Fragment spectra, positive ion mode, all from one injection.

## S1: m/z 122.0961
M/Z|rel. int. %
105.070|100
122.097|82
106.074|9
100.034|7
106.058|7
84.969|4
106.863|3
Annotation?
Composition C8H12N+; not identified further. It comes off at 0.9 min.
Peak formulas, by exact mass: 105.070 = C8H9+ (loss of NH3) | 122.097 = C8H12N+ (precursor)

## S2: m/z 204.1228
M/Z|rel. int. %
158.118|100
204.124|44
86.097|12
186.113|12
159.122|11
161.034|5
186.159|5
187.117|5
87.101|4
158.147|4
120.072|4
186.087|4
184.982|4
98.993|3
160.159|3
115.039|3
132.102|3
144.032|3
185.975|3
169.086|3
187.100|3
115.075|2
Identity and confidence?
Composition C9H18NO4+; not identified further. It comes off at 2.6 min.
Peak formulas, by exact mass: 86.097 = C5H12N+ (loss of C4H6O4) | 158.118 = C8H16NO2+ (loss of CH2O2) | 186.113 = C9H16NO3+ (loss of H2O) | 204.124 = C9H18NO4+ (precursor)

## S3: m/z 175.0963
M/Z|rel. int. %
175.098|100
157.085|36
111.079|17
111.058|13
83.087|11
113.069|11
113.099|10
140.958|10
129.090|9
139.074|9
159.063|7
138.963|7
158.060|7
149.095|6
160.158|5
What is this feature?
Ion C8H15O4+, likely [M+H]+ of C8H14O4; structure open. It comes off at 2.7 min.
Peak formulas, by exact mass: 83.087 = C6H11+ (loss of C2H4O4) | 111.079 = C7H11O+ (loss of CH2O2 + H2O) | 129.090 = C7H13O2+ (loss of CH2O2) | 139.074 = C8H11O2+ (loss of 2 H2O) | 157.085 = C8H13O3+ (loss of H2O) | 175.098 = C8H15O4+ (precursor)

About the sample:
Organism or sample type: Homo sapiens
MS platform: maXis
Material: skin swab, upper back
Time: Week 7
Clinical group: healthy
Method: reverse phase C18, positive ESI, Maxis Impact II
Project: Lululemon clothes study
